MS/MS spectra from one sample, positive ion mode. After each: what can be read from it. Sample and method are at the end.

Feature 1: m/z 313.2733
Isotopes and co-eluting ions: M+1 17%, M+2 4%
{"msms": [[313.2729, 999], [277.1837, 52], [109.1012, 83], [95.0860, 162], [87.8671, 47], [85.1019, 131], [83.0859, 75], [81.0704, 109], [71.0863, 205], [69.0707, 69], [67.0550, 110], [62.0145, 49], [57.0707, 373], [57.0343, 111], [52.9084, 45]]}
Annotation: Composition C19H37O3+; not identified further. Confidence 1.00. It comes off at 12.1 min. Energy setting: 40.
Peak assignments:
- m/z 57.0343 C3H5O+
- m/z 57.0707 C4H9+
- m/z 67.0550 C5H7+
- m/z 69.0707 C5H9+
- m/z 71.0863 C5H11+
- m/z 81.0704 C6H9+
- m/z 83.0859 C6H11+
- m/z 85.1019 C6H13+
- m/z 95.0860 C7H11+
- m/z 109.1012 C8H13+
- m/z 313.2729 C19H37O3+ (precursor)

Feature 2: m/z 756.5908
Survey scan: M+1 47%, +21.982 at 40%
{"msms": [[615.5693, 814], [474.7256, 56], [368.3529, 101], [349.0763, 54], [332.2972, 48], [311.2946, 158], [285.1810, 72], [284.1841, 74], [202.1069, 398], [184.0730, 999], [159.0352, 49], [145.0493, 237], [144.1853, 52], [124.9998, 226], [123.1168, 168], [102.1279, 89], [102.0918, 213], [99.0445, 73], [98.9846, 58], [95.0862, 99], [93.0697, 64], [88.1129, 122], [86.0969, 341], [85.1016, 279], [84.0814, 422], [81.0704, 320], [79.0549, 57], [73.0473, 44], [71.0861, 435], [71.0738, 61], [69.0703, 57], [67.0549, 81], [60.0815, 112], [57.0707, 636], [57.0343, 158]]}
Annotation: Tentative composition C43H83NO7P+. Likely class: Glycerophospholipids. Confidence 0.77. It comes off at 13.1 min. Energy setting: 40.
Peak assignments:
- m/z 57.0343 C3H5O+
- m/z 57.0707 C4H9+
- m/z 60.0815 C3H10N+
- m/z 67.0549 C5H7+
- m/z 69.0703 C5H9+
- m/z 71.0861 C5H11+
- m/z 79.0549 C6H7+
- m/z 81.0704 C6H9+
- m/z 84.0814 C5H10N+
- m/z 85.1016 C6H13+
- m/z 86.0969 C5H12N+
- m/z 88.1129 C5H14N+
- m/z 93.0697 C7H9+
- m/z 95.0862 C7H11+
- m/z 98.9846 H4O4P+
- m/z 99.0445 C5H7O2+
- m/z 102.0918 C5H12NO+
- m/z 102.1279 C6H16N+
- m/z 123.1168 C9H15+
- m/z 124.9998 C2H6O4P+
- m/z 145.0493 C6H9O4+
- m/z 184.0730 C5H15NO4P+
- m/z 202.1069 C9H16NO4+
- m/z 311.2946 C20H39O2+
- m/z 332.2972 C22H38NO+
- m/z 368.3529 C23H46NO2+
- m/z 615.5693 C41H75O3+

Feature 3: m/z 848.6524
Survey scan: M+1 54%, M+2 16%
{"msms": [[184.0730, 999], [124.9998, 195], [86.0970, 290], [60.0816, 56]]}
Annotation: [M+H]+ of PC O-42:6, C50H90NO7P (rule-based lipid annotation). It comes off at 13.1 min. Energy setting: 40.
Peak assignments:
- m/z 60.0816 C3H10N+
- m/z 86.0970 C5H12N+
- m/z 124.9998 C2H6O4P+
- m/z 184.0730 C5H15NO4P+

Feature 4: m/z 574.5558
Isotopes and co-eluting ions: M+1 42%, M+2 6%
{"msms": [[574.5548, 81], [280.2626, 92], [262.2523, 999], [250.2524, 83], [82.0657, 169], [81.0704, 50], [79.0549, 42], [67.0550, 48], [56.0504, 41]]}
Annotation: Composition C38H72NO2+; not identified further. Confidence 1.00. It comes off at 12.4 min. Energy setting: 40.
Peak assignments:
- m/z 56.0504 C3H6N+
- m/z 67.0550 C5H7+
- m/z 79.0549 C6H7+
- m/z 81.0704 C6H9+
- m/z 82.0657 C5H8N+
- m/z 250.2524 C17H32N+
- m/z 262.2523 C18H32N+
- m/z 574.5548 C38H72NO2+ (precursor)

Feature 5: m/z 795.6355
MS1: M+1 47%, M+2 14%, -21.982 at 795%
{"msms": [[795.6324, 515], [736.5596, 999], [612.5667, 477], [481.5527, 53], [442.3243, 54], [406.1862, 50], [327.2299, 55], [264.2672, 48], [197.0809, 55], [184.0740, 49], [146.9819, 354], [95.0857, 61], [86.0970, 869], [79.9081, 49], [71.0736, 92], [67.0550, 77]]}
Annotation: C44H89N2NaO6P+; most likely C44H89N2O6P as [M+Na]+. No structure assigned. Confidence 0.92. It comes off at 12.9 min. Energy setting: 40.
Peak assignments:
- m/z 67.0550 C5H7+
- m/z 86.0970 C5H12N+
- m/z 95.0857 C7H11+
- m/z 146.9819 C2H5NaO4P+
- m/z 264.2672 C16H35NNa+
- m/z 736.5596 C41H80NNaO6P+ (loss of C3H9N)
- m/z 795.6324 C44H89N2NaO6P+ (precursor)

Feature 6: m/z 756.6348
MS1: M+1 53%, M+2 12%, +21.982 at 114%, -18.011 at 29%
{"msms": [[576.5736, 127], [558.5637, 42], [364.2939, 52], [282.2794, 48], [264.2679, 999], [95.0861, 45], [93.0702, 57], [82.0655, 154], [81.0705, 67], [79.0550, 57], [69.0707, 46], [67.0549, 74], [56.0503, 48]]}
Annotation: Fragments are those of a hexosylceramide. Mass fits HexCer 18:1;O2/20:0, C44H85NO8, as [M+H]+. Double-bond positions are not determined. It comes off at 12.5 min. Energy setting: 40.
Peak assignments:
- m/z 56.0503 C3H6N+
- m/z 67.0549 C5H7+
- m/z 69.0707 C5H9+
- m/z 79.0550 C6H7+
- m/z 81.0705 C6H9+
- m/z 82.0655 C5H8N+
- m/z 93.0702 C7H9+
- m/z 95.0861 C7H11+
- m/z 264.2679 C18H34N+
- m/z 282.2794 C18H36NO+
- m/z 558.5637 C38H72NO+
- m/z 576.5736 C38H74NO2+

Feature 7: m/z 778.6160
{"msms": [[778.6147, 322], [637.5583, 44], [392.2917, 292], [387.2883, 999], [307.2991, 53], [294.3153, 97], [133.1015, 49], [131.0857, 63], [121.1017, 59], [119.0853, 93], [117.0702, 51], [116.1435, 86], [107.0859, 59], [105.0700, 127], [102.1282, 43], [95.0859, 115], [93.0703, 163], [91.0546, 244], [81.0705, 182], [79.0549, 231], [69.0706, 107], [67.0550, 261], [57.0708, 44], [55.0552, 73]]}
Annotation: Lipid HexCer 38:1;O2 (C44H85NO8, [M+Na]+); chains and positions are not fixed. Another ion of the same compound would help confirm this. Confidence 0.92. It comes off at 12.5 min. Energy setting: 40.
Peak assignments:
- m/z 55.0552 C4H7+
- m/z 57.0708 C4H9+
- m/z 67.0550 C5H7+
- m/z 69.0706 C5H9+
- m/z 79.0549 C6H7+
- m/z 81.0705 C6H9+
- m/z 91.0546 C7H7+
- m/z 93.0703 C7H9+
- m/z 95.0859 C7H11+
- m/z 102.1282 C6H16N+
- m/z 105.0700 C8H9+
- m/z 107.0859 C8H11+
- m/z 116.1435 C7H18N+
- m/z 117.0702 C9H9+
- m/z 119.0853 C9H11+
- m/z 121.1017 C9H13+
- m/z 131.0857 C10H11+
- m/z 133.1015 C10H13+
- m/z 294.3153 C20H40N+
- m/z 778.6147 C44H85NNaO8+ (precursor)

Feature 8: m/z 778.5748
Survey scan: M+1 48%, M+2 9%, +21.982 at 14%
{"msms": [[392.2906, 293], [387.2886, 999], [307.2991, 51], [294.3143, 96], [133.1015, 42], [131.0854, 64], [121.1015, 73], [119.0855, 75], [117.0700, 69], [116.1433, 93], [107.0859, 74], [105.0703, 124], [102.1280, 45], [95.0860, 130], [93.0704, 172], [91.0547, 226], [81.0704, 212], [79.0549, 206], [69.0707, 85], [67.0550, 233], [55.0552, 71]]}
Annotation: Composition C45H81NO7P+; not identified further. Confidence 1.00. It comes off at 12.5 min. Energy setting: 40.
Peak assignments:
- m/z 55.0552 C4H7+
- m/z 67.0550 C5H7+
- m/z 69.0707 C5H9+
- m/z 79.0549 C6H7+
- m/z 81.0704 C6H9+
- m/z 91.0547 C7H7+
- m/z 93.0704 C7H9+
- m/z 95.0860 C7H11+
- m/z 102.1280 C6H16N+
- m/z 105.0703 C8H9+
- m/z 107.0859 C8H11+
- m/z 116.1433 C7H18N+
- m/z 117.0700 C9H9+
- m/z 119.0855 C9H11+
- m/z 121.1015 C9H13+
- m/z 131.0854 C10H11+
- m/z 133.1015 C10H13+
- m/z 307.2991 C21H39O+
- m/z 387.2886 C25H39O3+

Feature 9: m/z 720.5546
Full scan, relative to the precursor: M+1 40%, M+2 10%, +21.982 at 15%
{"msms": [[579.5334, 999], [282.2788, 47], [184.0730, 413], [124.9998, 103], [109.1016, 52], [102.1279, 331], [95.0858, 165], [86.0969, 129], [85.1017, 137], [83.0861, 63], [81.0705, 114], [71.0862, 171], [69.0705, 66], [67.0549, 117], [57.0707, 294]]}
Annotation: Composition C39H79NO8P+; not identified further. Likely class: Glycerophospholipids. Confidence 1.00. It comes off at 12.4 min. Energy setting: 40.
Peak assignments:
- m/z 57.0707 C4H9+
- m/z 67.0549 C5H7+
- m/z 69.0705 C5H9+
- m/z 71.0862 C5H11+
- m/z 81.0705 C6H9+
- m/z 83.0861 C6H11+
- m/z 85.1017 C6H13+
- m/z 86.0969 C5H12N+
- m/z 95.0858 C7H11+
- m/z 102.1279 C6H16N+
- m/z 109.1016 C8H13+
- m/z 124.9998 C2H6O4P+
- m/z 184.0730 C5H15NO4P+
- m/z 282.2788 C18H36NO+
- m/z 579.5334 C37H71O4+

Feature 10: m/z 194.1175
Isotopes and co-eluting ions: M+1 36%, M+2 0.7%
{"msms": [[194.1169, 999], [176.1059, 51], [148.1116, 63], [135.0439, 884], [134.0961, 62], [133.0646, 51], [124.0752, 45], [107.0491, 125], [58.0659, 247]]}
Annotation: No confident match or formula. It comes off at 12.6 min. Energy setting: 40.

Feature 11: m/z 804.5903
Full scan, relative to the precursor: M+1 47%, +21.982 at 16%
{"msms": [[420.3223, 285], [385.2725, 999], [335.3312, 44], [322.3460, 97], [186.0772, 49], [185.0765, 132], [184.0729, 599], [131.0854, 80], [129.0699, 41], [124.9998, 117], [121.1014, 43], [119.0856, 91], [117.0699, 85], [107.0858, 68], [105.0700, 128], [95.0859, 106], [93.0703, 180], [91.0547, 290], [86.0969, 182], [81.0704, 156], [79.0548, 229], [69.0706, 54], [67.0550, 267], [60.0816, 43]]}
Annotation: Composition C47H83NO7P+; not identified further. Likely class: Glycerophospholipids. Confidence 0.99. It comes off at 13.1 min. Energy setting: 40.
Peak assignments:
- m/z 60.0816 C3H10N+
- m/z 67.0550 C5H7+
- m/z 69.0706 C5H9+
- m/z 79.0548 C6H7+
- m/z 81.0704 C6H9+
- m/z 86.0969 C5H12N+
- m/z 91.0547 C7H7+
- m/z 93.0703 C7H9+
- m/z 95.0859 C7H11+
- m/z 105.0700 C8H9+
- m/z 107.0858 C8H11+
- m/z 117.0699 C9H9+
- m/z 119.0856 C9H11+
- m/z 121.1014 C9H13+
- m/z 124.9998 C2H6O4P+
- m/z 129.0699 C10H9+
- m/z 131.0854 C10H11+
- m/z 184.0729 C5H15NO4P+
- m/z 322.3460 C22H44N+
- m/z 335.3312 C23H43O+
- m/z 385.2725 C18H42O6P+
- m/z 420.3223 C26H44O4+•

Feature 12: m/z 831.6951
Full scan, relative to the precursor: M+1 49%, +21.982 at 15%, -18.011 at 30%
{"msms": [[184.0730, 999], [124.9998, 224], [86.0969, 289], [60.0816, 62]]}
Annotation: Composition C47H96N2O7P+; not identified further. Another ion of the same compound would help confirm this. Confidence 0.96. It comes off at 12.9 min. Energy setting: 40.
Peak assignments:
- m/z 60.0816 C3H10N+
- m/z 86.0969 C5H12N+
- m/z 124.9998 C2H6O4P+
- m/z 184.0730 C5H15NO4P+

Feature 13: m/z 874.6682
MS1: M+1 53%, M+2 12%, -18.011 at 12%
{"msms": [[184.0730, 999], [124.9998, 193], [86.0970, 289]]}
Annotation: Lipid: PC O-44:7 (C52H92NO7P, [M+H]+). It comes off at 13.1 min. Energy setting: 40.
Peak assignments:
- m/z 86.0970 C5H12N+
- m/z 124.9998 C2H6O4P+
- m/z 184.0730 C5H15NO4P+

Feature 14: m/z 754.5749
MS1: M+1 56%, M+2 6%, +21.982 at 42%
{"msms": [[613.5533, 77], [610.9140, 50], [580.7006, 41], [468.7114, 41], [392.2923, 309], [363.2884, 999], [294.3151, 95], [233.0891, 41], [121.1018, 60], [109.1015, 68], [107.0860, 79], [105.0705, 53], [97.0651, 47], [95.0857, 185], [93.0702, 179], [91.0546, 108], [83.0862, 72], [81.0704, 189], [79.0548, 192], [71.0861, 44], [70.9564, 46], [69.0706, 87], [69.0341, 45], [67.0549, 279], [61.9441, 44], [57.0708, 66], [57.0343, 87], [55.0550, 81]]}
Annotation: C43H81NO7P+; most likely C43H80NO7P as [M+H]+. No structure assigned. Likely class: Glycerophospholipids. Confidence 0.97. It comes off at 12.5 min. Energy setting: 40.
Peak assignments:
- m/z 55.0550 C4H7+
- m/z 57.0343 C3H5O+
- m/z 57.0708 C4H9+
- m/z 67.0549 C5H7+
- m/z 69.0341 C4H5O+
- m/z 69.0706 C5H9+
- m/z 71.0861 C5H11+
- m/z 79.0548 C6H7+
- m/z 81.0704 C6H9+
- m/z 83.0862 C6H11+
- m/z 91.0546 C7H7+
- m/z 93.0702 C7H9+
- m/z 95.0857 C7H11+
- m/z 97.0651 C6H9O+
- m/z 105.0705 C8H9+
- m/z 107.0860 C8H11+
- m/z 109.1015 C8H13+
- m/z 121.1018 C9H13+
- m/z 294.3151 C20H40N+
- m/z 363.2884 C23H39O3+
- m/z 392.2923 C20H43NO4P+

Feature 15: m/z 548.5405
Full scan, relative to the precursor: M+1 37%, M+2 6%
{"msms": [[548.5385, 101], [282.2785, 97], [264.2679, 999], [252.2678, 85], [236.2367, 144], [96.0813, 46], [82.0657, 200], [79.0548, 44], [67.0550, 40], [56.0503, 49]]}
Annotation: Composition C36H70NO2+; not identified further. Confidence 1.00. It comes off at 12.1 min. Energy setting: 40.
Peak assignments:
- m/z 56.0503 C3H6N+
- m/z 67.0550 C5H7+
- m/z 79.0548 C6H7+
- m/z 82.0657 C5H8N+
- m/z 96.0813 C6H10N+
- m/z 236.2367 C16H30N+
- m/z 264.2679 C18H34N+
- m/z 282.2785 C18H36NO+
- m/z 548.5385 C36H70NO2+ (precursor)

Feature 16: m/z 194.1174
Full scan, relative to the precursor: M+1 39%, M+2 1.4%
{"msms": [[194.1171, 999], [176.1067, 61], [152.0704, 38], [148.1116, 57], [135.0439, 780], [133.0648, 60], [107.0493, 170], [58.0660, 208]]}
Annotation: Unknown. It comes off at 12.3 min. Energy setting: 40.

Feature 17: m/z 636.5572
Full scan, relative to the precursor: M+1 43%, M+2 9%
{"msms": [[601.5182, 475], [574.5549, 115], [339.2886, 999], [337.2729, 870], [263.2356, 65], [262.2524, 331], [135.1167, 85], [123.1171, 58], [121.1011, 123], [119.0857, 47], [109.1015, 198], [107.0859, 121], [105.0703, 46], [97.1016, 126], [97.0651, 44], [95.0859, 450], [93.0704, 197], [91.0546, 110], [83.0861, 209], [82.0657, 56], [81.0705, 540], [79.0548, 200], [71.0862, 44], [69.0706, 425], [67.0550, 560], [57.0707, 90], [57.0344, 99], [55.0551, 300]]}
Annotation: Composition C39H74NO5+; not identified further. Confidence 1.00. It comes off at 12.5 min. Energy setting: 40.
Peak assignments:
- m/z 55.0551 C4H7+
- m/z 57.0344 C3H5O+
- m/z 57.0707 C4H9+
- m/z 67.0550 C5H7+
- m/z 69.0706 C5H9+
- m/z 71.0862 C5H11+
- m/z 79.0548 C6H7+
- m/z 81.0705 C6H9+
- m/z 83.0861 C6H11+
- m/z 91.0546 C7H7+
- m/z 93.0704 C7H9+
- m/z 95.0859 C7H11+
- m/z 97.0651 C6H9O+
- m/z 97.1016 C7H13+
- m/z 105.0703 C8H9+
- m/z 107.0859 C8H11+
- m/z 109.1015 C8H13+
- m/z 119.0857 C9H11+
- m/z 121.1011 C9H13+
- m/z 123.1171 C9H15+
- m/z 135.1167 C10H15+
- m/z 262.2524 C18H32N+
- m/z 337.2729 C21H37O3+
- m/z 339.2886 C21H39O3+
- m/z 574.5549 C38H72NO2+ (loss of CH2O3)
- m/z 601.5182 C39H69O4+ (loss of H2O + NH3)

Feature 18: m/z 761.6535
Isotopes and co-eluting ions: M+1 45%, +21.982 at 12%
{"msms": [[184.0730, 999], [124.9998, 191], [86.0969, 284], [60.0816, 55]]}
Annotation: Fragments are those of a sphingomyelin. Mass fits SM 38:0;O2, C43H89N2O6P, as [M+H]+. Only the total of carbons and double bonds is known. It comes off at 12.6 min. Energy setting: 40.
Peak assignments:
- m/z 60.0816 C3H10N+
- m/z 86.0969 C5H12N+
- m/z 124.9998 C2H6O4P+
- m/z 184.0730 C5H15NO4P+

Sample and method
Species: Mus musculus
Mass spectrometer: Thermo Q Exactive Plus Orbitrap
Study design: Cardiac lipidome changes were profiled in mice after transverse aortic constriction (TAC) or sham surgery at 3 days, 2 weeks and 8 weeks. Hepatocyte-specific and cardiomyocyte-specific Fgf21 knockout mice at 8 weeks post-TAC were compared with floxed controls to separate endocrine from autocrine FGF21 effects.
Method: positive ion mode, reversed phase C18
Time: 2 weeks post-surgery
Material: heart
Genotype: Fgf21 floxed control (wild type)
Treatment: sham surgery (control)
Title: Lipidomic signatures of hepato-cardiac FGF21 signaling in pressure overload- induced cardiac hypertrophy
